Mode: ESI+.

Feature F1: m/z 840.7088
824.682 <24>
823.678 <42> C53H91O6+
805.666 <14> C53H89O5+
599.501 <50> C39H67O4+
598.501 <9> C35H68NO6+
597.487 <38> C39H65O4+
595.476 <17>
573.491 <9>
572.466 <12> C36H62NO4+
570.452 <9> C36H60NO4+
569.443 <14> C36H59NO4+•
547.470 <33> C35H63O4+
546.458 <21>
545.456 <100> C35H61O4+
545.374 <8>
543.440 <57> C35H59O4+
519.439 <17> C33H59O4+
517.422 <13> C33H57O4+
337.272 <51> C21H37O3+
317.244 <11>
261.221 <21> C18H29O+
259.204 <31>
241.190 <8>
211.203 <13>
185.127 <13>
166.084 <12>
133.097 <13>
125.096 <11> C8H13O+
Annotation?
[M+NH4]+ of TG 50:6, C53H90O6 (rule-based lipid annotation).

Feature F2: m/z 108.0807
108.081 <100> C7H10N+ precursor
93.057 <5> C6H7N+•
92.050 <11> C6H6N+
91.052 <2>
81.069 <3>
80.049 <9> C5H6N+
79.018 <4>
67.883 <2>
67.054 <6> C5H7+
65.039 <23> C5H5+
63.000 <2>
55.054 <5>
53.039 <3>
42.033 <2> C2H4N+
41.039 <14> C3H5+
Which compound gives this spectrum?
Tentative: 2,6-Dimethylpyridine (C7H9N, [M+H]+), Cc1cccc(C)n1, or a close isomer. Compound class: Pyridines and derivatives.

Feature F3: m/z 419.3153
238.081 <6>
167.032 <5>
149.022 <49> C8H5O3+
90.977 <4>
85.101 <45> C6H13+
72.088 <13>
71.086 <100> C5H11+
57.070 <35> C4H9+
43.054 <6> C3H7+
Annotation?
[M+H]+ of Bis(3,5,5-trimethylhexyl) phthalate (C26H42O4); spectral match. CC(CCOC(=O)c1ccccc1C(=O)OCCC(C)CC(C)(C)C)CC(C)(C)C Isomers are not excluded.

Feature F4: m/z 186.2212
186.221 <100> C12H28N+ precursor
130.158 <65> C8H20N+
128.143 <3> C8H18N+
74.096 <16> C4H12N+
57.070 <51> C4H9+
41.039 <15> C3H5+
Best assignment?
Ion formula C12H28N+; adduct and structure open. Class: Organonitrogen compounds. Estimated probability 1.00.

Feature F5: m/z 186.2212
186.221 <100> C12H28N+ precursor
130.159 <57> C8H20N+
128.142 <9> C8H18N+
74.097 <16> C4H12N+
57.070 <41> C4H9+
41.039 <16> C3H5+
Identity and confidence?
Ion formula C12H28N+; adduct and structure open. Class: Organonitrogen compounds. Estimated probability 1.00.

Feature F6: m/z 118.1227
118.122 <24> C6H16NO+ precursor
100.112 <53> C6H14N+
74.097 <14> C4H12N+
72.936 <4>
72.081 <69> C4H10N+
70.065 <7> C4H8N+
59.073 <17>
58.065 <23> C3H8N+
46.065 <10> C2H8N+
45.034 <25> C2H5O+
44.050 <100> C2H6N+
What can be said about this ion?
Putatively N,N-Diethylethanolamine (C6H15NO, [M+H]+): CCN(CC)CCO. Compound class: Organonitrogen compounds.

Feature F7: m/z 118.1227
118.122 <19> C6H16NO+ precursor
100.112 <63> C6H14N+
74.097 <18> C4H12N+
72.937 <4>
72.081 <82> C4H10N+
59.073 <18>
58.065 <15> C3H8N+
46.066 <4> C2H8N+
45.034 <43> C2H5O+
44.050 <100> C2H6N+
Which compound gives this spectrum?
Putatively N,N-Diethylethanolamine (C6H15NO, [M+H]+): CCN(CC)CCO. (Organic nitrogen compounds / Organonitrogen compounds).

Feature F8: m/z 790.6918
790.691 <40> C49H92NO6+ precursor
773.660 <18>
755.658 <10>
603.528 <7>
601.515 <5> C39H69O4+
575.506 <15>
574.497 <4>
573.484 <43> C37H65O4+
547.467 <5>
546.462 <5>
545.455 <43> C35H61O4+
519.440 <10> C33H59O4+
518.424 <7>
517.423 <57> C33H57O4+
496.447 <13>
495.441 <100> C31H59O4+
493.421 <21>
492.405 <8> C30H54NO4+
491.409 <12> C31H55O4+
313.271 <7>
261.221 <29> C18H29O+
243.205 <7>
239.235 <6>
233.227 <4> C17H29+
183.169 <4>
121.100 <4>
109.101 <5> C8H13+
107.086 <4> C8H11+
Annotation?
triacylglycerol; TG 46:3; C49H88O6; [M+NH4]+.

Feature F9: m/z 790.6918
790.689 <61> C49H92NO6+ precursor
773.663 <26> C49H89O6+
755.657 <13>
603.537 <9>
601.518 <9> C39H69O4+
575.499 <15>
574.485 <11>
573.486 <69> C37H65O4+
547.469 <15> C35H63O4+
546.454 <9>
545.455 <37> C35H61O4+
519.441 <15> C33H59O4+
518.427 <14>
517.424 <100> C33H57O4+
496.446 <21>
495.438 <97> C31H59O4+
493.418 <27>
491.411 <10>
489.394 <6> C31H53O4+
313.275 <6>
263.233 <5>
262.225 <5>
261.219 <38>
205.152 <5>
163.145 <8>
109.101 <7> C8H13+
95.085 <12> C7H11+
83.085 <6> C6H11+
Annotation?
Lipid: TG 46:3 (C49H88O6, [M+NH4]+).

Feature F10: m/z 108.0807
108.080 <100> C7H10N+ precursor
106.066 <1>
92.049 <14> C6H6N+
81.056 <2>
80.049 <4> C5H6N+
72.936 <1>
67.054 <15> C5H7+
66.046 <2>
65.039 <5> C5H5+
53.038 <2> C4H5+
41.039 <10> C3H5+
Which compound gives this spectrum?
Ion formula C7H10N+; adduct and structure open. Class: Pyridines and derivatives. Estimated probability 1.00.

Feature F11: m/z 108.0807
108.081 <100> C7H10N+ precursor
93.058 <4>
92.050 <4> C6H6N+
80.050 <5> C5H6N+
79.054 <3> C6H7+
78.041 <1>
67.054 <17> C5H7+
65.039 <14> C5H5+
63.000 <3>
58.064 <2>
41.039 <2>
Which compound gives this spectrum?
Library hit: 2,6-Dimethylpyridine; C7H9N; [M+H]+; Cc1cccc(C)n1. Could also be 3,5-Dimethylpyridine (Cc1cncc(C)c1). (Organoheterocyclic compounds > Pyridines and derivatives).

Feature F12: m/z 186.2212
186.221 <100> C12H28N+ precursor
130.159 <67> C8H20N+
74.097 <32> C4H12N+
57.070 <55> C4H9+
41.039 <12> C3H5+
Best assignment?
Ion formula C12H28N+; adduct and structure open. Class: Organonitrogen compounds. Estimated probability 1.00.

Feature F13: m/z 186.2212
186.221 <100> C12H28N+ precursor
157.981 <3>
130.159 <60> C8H20N+
128.142 <5> C8H18N+
91.053 <3>
74.096 <6> C4H12N+
72.081 <4> C4H10N+
57.070 <25> C4H9+
41.039 <17> C3H5+
Identity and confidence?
Ion formula C12H28N+; adduct and structure open. Class: Organonitrogen compounds. Estimated probability 1.00.

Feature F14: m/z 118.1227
118.122 <16> C6H16NO+ precursor
100.112 <23> C6H14N+
74.097 <29> C4H12N+
72.081 <62> C4H10N+
59.073 <16>
58.066 <31> C3H8N+
46.065 <10> C2H8N+
45.034 <35> C2H5O+
44.050 <100> C2H6N+
Annotation?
Neutral formula C6H15NO ([M+H]+); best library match N,N-Diethylethanolamine, SMILES CCN(CC)CCO. Belongs to Organonitrogen compounds.

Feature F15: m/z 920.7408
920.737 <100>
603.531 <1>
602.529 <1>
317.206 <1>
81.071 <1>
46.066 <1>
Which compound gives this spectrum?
No annotation.

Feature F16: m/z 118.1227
118.123 <31> C6H16NO+ precursor
100.112 <39> C6H14N+
74.097 <31> C4H12N+
72.081 <66> C4H10N+
59.074 <9>
58.066 <21> C3H8N+
46.065 <5> C2H8N+
45.034 <43> C2H5O+
44.050 <100> C2H6N+
Best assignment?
Level 2: N,N-Diethylethanolamine | C6H15NO | [M+H]+ | CCN(CC)CCO. (Organic nitrogen compounds / Organonitrogen compounds).

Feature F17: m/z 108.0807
108.080 <100> C7H10N+ precursor
93.057 <1>
92.048 <14>
81.057 <5>
80.050 <4> C5H6N+
79.053 <3> C6H7+
72.078 <1>
67.054 <19> C5H7+
66.045 <5>
65.039 <12> C5H5+
53.040 <4>
41.039 <14> C3H5+
What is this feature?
C7H9N, seen as [M+H]+. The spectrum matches 2,6-Dimethylpyridine, c1(C)cccc(C)n1 (MSI level 2). Compound class: Pyridines and derivatives.

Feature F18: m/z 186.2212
186.221 <100> C12H28N+ precursor
130.159 <57> C8H20N+
128.143 <6> C8H18N+
86.097 <3> C5H12N+
74.096 <14> C4H12N+
72.081 <3> C4H10N+
57.070 <28> C4H9+
41.039 <10>
What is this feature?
Level 2: Tributylamine | C12H27N | [M+H]+ | CCCCN(CCCC)CCCC.

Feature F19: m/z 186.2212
186.220 <100> C12H28N+ precursor
130.159 <53> C8H20N+
128.141 <7>
74.096 <14> C4H12N+
73.955 <3>
57.070 <48> C4H9+
44.049 <2> C2H6N+
41.039 <10> C3H5+
Which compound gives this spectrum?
Ion formula C12H28N+; adduct and structure open. Class: Organonitrogen compounds. Estimated probability 1.00.

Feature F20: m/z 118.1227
118.122 <31> C6H16NO+ precursor
100.112 <90> C6H14N+
90.092 <4>
76.933 <5>
74.096 <27> C4H12N+
72.937 <6>
72.081 <74> C4H10N+
59.073 <15>
58.065 <19> C3H8N+
46.065 <13> C2H8N+
45.034 <42> C2H5O+
44.050 <100> C2H6N+
Identity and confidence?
Neutral formula C6H15NO ([M+H]+); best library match N,N-Diethylethanolamine, SMILES CCN(CC)CCO. (Organic nitrogen compounds / Organonitrogen compounds).

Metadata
Organism: Homo sapiens
Mass spectrometer: 6545 Q-TOF LC/MS
Dataset: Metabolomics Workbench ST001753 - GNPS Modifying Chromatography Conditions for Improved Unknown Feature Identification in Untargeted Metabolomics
